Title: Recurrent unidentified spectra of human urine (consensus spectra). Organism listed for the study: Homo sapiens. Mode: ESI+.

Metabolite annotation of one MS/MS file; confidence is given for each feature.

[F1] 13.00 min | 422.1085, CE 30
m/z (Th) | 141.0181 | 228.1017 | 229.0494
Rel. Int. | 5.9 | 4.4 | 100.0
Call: Likely formula C19H16O10 ([M+NH4]+, ion C19H20NO10+).

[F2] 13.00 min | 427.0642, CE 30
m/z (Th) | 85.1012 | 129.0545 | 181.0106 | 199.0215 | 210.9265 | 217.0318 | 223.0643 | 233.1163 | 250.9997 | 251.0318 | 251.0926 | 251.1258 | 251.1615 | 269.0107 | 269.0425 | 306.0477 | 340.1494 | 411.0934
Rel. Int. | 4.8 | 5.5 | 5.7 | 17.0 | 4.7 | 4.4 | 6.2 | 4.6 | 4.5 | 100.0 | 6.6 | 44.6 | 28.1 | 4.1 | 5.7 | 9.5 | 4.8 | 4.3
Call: Likely formula C19H16O10 ([M+Na]+, ion C19H16NaO10+).

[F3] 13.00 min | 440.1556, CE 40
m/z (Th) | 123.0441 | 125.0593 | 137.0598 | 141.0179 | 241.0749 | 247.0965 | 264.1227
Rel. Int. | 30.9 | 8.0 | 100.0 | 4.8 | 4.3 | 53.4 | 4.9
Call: Likely formula C20H22O10 ([M+NH4]+, ion C20H26NO10+).

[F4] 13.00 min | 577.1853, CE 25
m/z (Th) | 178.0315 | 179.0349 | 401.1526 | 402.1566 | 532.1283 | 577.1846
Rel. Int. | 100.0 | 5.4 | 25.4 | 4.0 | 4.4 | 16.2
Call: Main product ions: 532.1283 C25H26NO10S+, 401.1526 C21H25N2O4S+, 178.0315 C9H8NOS+. Likely formula C27H32N2O10S ([M+H]+, ion C27H33N2O10S+). Likely class: Organooxygen compounds.
Ranked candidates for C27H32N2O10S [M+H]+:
CC(=O)OC1C(=O)N(CCN(C)C)c2ccccc2SC1c1ccc(OC2OC(C(=O)O)C(O)C(O)C2O)cc1 (in silico) 0.21
not listed 0.79

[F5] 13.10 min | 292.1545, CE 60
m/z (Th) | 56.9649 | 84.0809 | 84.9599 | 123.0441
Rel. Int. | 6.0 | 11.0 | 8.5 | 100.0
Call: Main product ions: 123.0441 C7H7O2+, 84.0809 C5H10N+. Ion formula C16H22NO4+; adduct and structure open.

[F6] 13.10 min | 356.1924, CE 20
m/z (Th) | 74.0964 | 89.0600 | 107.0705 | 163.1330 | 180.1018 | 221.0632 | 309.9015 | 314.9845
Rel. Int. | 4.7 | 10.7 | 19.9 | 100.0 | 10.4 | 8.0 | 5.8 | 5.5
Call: Fragments: 163.1330 C8H19O3+, 107.0705 C4H11O3+, 89.0600 C4H9O2+. Likely formula C14H26O9 ([M+NH4]+, ion C14H30NO9+). Likely class: Organooxygen compounds.
Ranked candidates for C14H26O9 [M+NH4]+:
CCCCOCCOCCOC1OC(C(=O)O)C(O)C(O)C1O (in silico) 0.19
not listed 0.81

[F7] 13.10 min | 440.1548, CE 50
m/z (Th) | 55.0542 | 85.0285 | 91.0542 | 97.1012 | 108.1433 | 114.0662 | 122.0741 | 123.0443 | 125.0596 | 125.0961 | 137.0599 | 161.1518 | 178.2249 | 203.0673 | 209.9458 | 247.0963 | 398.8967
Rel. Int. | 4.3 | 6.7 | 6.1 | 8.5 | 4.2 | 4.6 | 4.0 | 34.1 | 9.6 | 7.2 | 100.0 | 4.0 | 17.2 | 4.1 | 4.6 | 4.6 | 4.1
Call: Likely formula C20H22O10 ([M+NH4]+, ion C20H26NO10+).

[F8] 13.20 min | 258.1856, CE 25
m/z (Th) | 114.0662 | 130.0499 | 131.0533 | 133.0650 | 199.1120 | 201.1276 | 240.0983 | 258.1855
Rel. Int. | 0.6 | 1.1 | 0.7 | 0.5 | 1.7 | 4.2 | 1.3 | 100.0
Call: Fragments: 201.1276 C14H17O+, 199.1120 C14H15O+, 133.0650 C9H9O+. Ion formula C17H24NO+; adduct and structure open.

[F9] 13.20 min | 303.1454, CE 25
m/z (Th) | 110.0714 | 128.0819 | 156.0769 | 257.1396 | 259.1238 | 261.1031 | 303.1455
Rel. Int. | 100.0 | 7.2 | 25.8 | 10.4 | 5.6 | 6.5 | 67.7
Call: Likely formula C15H18N4O3 ([M+H]+, ion C15H19N4O3+). Likely class: Carboxylic acids and derivatives.
Ranked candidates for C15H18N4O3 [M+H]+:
Histidinyl-Phenylalanine, NC(Cc1cnc[nH]1)C(=O)NC(Cc1ccccc1)C(=O)O 0.18
Phe-his, NC(Cc1ccccc1)C(=O)NC(Cc1cnc[nH]1)C(=O)O 0.04
not listed 0.78

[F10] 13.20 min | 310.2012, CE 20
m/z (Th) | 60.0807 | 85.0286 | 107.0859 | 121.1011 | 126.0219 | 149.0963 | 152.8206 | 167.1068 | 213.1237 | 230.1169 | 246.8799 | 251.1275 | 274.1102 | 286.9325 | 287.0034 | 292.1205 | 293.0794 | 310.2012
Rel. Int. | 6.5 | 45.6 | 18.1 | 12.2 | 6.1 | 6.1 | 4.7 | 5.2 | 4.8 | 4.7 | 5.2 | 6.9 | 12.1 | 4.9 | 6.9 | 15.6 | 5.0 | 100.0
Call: Peaks explained: 251.1275 C14H19O4+, 149.0963 C10H13O+, 121.1011 C9H13+, 107.0859 C8H11+, 85.0286 C4H5O2+, 60.0807 C3H10N+. Lipid: CAR 10:3 (C17H27NO4, [M+H]+).

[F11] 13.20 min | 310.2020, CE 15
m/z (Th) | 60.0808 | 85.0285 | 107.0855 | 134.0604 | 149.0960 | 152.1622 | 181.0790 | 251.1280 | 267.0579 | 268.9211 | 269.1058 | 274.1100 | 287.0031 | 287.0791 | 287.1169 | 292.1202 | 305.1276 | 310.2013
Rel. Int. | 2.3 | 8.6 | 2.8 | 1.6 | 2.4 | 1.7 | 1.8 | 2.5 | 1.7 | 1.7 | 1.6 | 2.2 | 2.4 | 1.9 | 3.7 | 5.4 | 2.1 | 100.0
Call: Assigned ions: 251.1280 C14H19O4+, 107.0855 C8H11+, 85.0285 C4H5O2+. acylcarnitine; CAR 10:3; C17H27NO4; [M+H]+. The chain is known only by its carbons and double bonds.

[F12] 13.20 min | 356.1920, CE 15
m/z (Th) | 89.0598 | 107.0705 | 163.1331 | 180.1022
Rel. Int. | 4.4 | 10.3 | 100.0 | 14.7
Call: Main product ions: 180.1022 C10H14NO2+, 163.1331 C8H19O3+, 107.0705 C4H11O3+. Likely formula C14H26O9 ([M+NH4]+, ion C14H30NO9+). Likely class: Organooxygen compounds.
Ranked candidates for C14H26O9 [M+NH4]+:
CCCCOCCOCCOC1OC(C(=O)O)C(O)C(O)C1O (in silico) 0.19
not listed 0.81

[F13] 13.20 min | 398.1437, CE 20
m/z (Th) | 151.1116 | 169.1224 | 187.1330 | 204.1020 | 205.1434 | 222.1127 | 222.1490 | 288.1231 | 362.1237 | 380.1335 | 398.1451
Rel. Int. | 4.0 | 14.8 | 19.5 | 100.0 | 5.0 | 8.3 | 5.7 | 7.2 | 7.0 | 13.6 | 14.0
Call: Assigned ions: 380.1335 C18H22NO8+, 204.1020 C12H14NO2+, 187.1330 C10H19O3+, 169.1224 C10H17O2+. Ion formula C18H24NO9+; adduct and structure open.

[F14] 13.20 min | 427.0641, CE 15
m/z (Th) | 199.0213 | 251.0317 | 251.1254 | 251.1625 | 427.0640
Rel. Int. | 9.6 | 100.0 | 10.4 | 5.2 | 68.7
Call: Likely formula C19H16O10 ([M+Na]+, ion C19H16NaO10+).
Ranked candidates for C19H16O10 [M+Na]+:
O=C(O)C1OC(Oc2ccc3c(c2)oc(=O)c2cc(O)ccc23)C(O)C(O)C1O 0.12
urolithin A 8-O-glucuronide, O=C(O)C1OC(Oc2ccc3c(c2)c(=O)oc2cc(O)ccc23)C(O)C(O)C1O 0.08
Euxanthic acid, O=C(O)C1OC(Oc2ccc3oc4cccc(O)c4c(=O)c3c2)C(O)C(O)C1O 0.04
not listed 0.76

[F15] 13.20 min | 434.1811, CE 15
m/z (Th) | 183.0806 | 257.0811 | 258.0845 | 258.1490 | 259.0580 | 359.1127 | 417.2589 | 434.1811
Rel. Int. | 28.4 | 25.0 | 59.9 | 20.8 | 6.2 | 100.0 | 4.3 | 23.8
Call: Ion formula C22H28NO8+; adduct and structure open. This ion alone may not settle the call.

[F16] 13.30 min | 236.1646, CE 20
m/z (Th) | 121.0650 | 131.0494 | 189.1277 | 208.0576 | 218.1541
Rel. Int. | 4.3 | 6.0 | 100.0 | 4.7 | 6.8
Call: Ion formula C14H22NO2+; adduct and structure open. Likely class: Phenol ethers.

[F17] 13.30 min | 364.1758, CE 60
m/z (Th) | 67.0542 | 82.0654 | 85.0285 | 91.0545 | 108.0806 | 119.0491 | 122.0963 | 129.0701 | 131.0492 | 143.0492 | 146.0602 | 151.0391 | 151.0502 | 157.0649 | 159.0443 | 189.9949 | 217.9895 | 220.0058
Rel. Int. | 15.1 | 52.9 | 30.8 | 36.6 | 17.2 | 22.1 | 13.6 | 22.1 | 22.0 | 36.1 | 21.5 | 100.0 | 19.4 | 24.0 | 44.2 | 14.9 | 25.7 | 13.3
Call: Likely formula C19H25NO6 ([M+H]+, ion C19H26NO6+). Likely class: Benzene and substituted derivatives.
Ranked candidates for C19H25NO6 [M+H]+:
CCOC(=O)C1C(OC(=O)c2ccc(OC)c(O)c2)CC2CCC1N2C (in silico) 0.12
CCOC(=O)C1C(OC(=O)c2ccc(O)c(OC)c2)CC2CCC1N2C (in silico) 0.05
not listed 0.83

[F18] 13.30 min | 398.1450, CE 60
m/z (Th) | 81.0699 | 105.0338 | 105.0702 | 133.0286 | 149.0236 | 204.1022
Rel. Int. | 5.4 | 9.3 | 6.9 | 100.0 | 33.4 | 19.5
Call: Likely formula C18H23NO9 ([M+H]+, ion C18H24NO9+). Likely class: Organooxygen compounds.
Ranked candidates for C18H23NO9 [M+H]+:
CCN(CC)C(=O)c1cccc(C(=O)OC2OC(C(=O)O)C(O)C(O)C2O)c1 (in silico) 0.14
not listed 0.86

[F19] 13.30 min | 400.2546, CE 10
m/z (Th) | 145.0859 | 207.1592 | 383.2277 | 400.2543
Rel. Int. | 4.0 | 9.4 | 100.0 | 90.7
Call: C17H38NO9+ fits the precursor and fragments; [M+NH4]+ of C17H34O9. Structure not assigned.

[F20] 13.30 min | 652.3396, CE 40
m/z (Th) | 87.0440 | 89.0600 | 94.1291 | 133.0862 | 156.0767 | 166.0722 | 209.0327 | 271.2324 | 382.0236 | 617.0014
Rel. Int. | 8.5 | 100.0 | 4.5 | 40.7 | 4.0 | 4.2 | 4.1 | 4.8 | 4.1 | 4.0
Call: Likely formula C26H50O17 ([M+NH4]+, ion C26H54NO17+). Likely class: Organooxygen compounds.
Ranked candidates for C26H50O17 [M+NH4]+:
O=C(O)C1OC(OCCOCCOCCOCCOCCOCCOCCOCCOCCOCCO)C(O)C(O)C1O (in silico) 0.15
not listed 0.85

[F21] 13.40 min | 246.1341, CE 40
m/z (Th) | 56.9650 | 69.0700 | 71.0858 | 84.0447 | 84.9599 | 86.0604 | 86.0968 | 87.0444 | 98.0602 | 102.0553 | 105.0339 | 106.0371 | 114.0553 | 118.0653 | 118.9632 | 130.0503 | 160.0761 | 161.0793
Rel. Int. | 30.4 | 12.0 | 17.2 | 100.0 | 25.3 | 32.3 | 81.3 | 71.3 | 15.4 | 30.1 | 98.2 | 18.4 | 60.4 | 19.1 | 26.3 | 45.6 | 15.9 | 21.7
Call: Peaks explained: 105.0339 C7H5O+, 86.0968 C5H12N+, 84.0447 C4H6NO+. Likely formula C11H19NO5 ([M+H]+, ion C11H20NO5+). Likely class: Carboxylic acids and derivatives.

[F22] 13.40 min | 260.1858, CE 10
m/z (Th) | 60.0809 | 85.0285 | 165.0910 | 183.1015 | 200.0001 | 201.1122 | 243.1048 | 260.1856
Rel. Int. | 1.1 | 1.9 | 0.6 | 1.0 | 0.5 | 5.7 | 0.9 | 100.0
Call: Ion formula C13H26NO4+; adduct and structure open.

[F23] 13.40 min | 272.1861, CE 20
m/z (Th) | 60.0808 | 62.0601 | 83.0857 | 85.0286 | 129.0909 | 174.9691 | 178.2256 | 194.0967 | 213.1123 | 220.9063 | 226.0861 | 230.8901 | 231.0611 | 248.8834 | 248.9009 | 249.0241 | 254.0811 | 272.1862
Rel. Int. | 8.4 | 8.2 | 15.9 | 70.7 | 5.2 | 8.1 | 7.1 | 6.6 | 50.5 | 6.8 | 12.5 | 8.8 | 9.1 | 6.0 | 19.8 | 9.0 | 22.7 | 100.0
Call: CAR 7:1, C14H25NO4, [M+H]+; acylcarnitine by its class-specific fragments.

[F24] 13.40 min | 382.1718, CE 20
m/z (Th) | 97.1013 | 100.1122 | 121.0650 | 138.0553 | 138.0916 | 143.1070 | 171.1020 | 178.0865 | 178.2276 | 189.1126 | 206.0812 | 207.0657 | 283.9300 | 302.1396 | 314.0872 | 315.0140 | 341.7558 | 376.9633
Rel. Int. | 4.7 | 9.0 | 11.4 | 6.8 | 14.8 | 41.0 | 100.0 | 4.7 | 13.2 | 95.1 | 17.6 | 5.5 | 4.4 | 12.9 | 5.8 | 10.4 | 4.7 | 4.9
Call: Main product ions: 189.1126 C9H17O4+, 171.1020 C9H15O3+. Likely formula C15H24O10 ([M+NH4]+, ion C15H28NO10+).

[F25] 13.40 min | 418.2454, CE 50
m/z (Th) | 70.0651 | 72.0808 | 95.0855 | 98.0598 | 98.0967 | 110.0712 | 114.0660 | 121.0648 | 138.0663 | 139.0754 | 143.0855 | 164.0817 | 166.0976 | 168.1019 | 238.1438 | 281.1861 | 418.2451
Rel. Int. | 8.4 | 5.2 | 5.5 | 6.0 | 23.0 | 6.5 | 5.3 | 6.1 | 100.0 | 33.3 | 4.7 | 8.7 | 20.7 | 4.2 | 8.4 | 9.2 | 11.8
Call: Likely formula C21H31N5O4 ([M+H]+, ion C21H32N5O4+). Likely class: Diazinanes.
Ranked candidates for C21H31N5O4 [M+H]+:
O=C1CC2(CCCC2)C(O)C(=O)N1CCCCN1CCN(c2ncc(O)cn2)CC1 0.39
O=C1CC2(CCCC2)C(C(=O)NCCCCN2CCN(c3ncc(O)cn3)CC2)O1 (in silico) 0.07
not listed 0.54

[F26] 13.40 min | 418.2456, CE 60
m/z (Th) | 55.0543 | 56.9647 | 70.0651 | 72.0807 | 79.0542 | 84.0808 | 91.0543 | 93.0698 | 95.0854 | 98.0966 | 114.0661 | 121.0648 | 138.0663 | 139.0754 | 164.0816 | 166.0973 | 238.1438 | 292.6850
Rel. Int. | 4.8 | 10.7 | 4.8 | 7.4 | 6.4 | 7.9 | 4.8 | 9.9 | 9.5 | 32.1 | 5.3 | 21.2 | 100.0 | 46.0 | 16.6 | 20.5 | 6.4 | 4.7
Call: Likely formula C21H31N5O4 ([M+H]+, ion C21H32N5O4+). Likely class: Diazinanes.
Ranked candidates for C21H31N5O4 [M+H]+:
O=C1CC2(CCCC2)C(O)C(=O)N1CCCCN1CCN(c2ncc(O)cn2)CC1 0.39
O=C1CC2(CCCC2)C(C(=O)NCCCCN2CCN(c3ncc(O)cn3)CC2)O1 (in silico) 0.07
not listed 0.54

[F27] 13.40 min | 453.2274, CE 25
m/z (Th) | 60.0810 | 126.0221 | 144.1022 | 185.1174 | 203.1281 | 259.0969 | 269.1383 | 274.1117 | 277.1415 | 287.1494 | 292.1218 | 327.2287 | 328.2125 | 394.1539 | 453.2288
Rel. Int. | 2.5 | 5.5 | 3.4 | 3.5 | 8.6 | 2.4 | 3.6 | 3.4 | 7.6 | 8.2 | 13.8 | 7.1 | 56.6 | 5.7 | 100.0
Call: Likely formula C19H36N2O8S ([M+H]+, ion C19H37N2O8S+). Likely class: Fatty Acyls.
Ranked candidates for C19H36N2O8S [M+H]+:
C[N+](C)(C)CC(CC(=O)[O-])OC(=O)CCCCCCCCC(=O)NCCS(=O)(=O)O (in silico) 0.09
CCCCCCCC(C(=O)NCCS(=O)(=O)O)C(=O)OC(CC(=O)[O-])C[N+](C)(C)C (in silico) 0.03
not listed 0.88

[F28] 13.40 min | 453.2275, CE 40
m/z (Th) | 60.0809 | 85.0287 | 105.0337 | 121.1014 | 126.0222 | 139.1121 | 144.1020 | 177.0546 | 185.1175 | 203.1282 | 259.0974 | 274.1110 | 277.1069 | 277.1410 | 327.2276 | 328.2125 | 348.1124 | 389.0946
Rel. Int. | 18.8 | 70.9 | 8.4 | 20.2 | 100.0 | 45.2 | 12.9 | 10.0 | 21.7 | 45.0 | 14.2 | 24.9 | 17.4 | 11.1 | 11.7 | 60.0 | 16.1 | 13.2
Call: Likely formula C19H36N2O8S ([M+H]+, ion C19H37N2O8S+). Likely class: Fatty Acyls.
Ranked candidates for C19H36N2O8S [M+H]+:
C[N+](C)(C)CC(CC(=O)[O-])OC(=O)CCCCCCCCC(=O)NCCS(=O)(=O)O (in silico) 0.11
CCCCCCCC(C(=O)NCCS(=O)(=O)O)C(=O)OC(CC(=O)[O-])C[N+](C)(C)C (in silico) 0.04
not listed 0.85

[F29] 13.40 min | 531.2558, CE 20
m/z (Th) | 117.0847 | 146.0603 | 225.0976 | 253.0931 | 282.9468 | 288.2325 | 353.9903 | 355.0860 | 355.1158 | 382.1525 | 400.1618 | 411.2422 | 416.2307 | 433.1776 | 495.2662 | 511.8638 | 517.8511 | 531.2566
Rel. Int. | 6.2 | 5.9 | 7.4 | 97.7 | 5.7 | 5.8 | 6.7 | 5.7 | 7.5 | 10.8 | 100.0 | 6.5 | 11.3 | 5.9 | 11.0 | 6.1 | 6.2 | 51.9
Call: Peaks explained: 416.2307 C21H30N5O4+, 400.1618 C19H22N5O5+, 253.0931 C10H13N4O4+. Likely formula C25H34N6O7 ([M+H]+, ion C25H35N6O7+). Likely class: Polypeptides.
Ranked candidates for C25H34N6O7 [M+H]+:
CC(C)CC(NC(=O)C(Cc1ccccc1)NC(=O)C(Cc1cnc[nH]1)NC(=O)C(N)CC(=O)O)C(=O)O (in silico) 0.10
CCC(C)C(NC(=O)C(Cc1ccccc1)NC(=O)C(Cc1cnc[nH]1)NC(=O)C(N)CC(=O)O)C(=O)O (in silico) 0.06
not listed 0.84
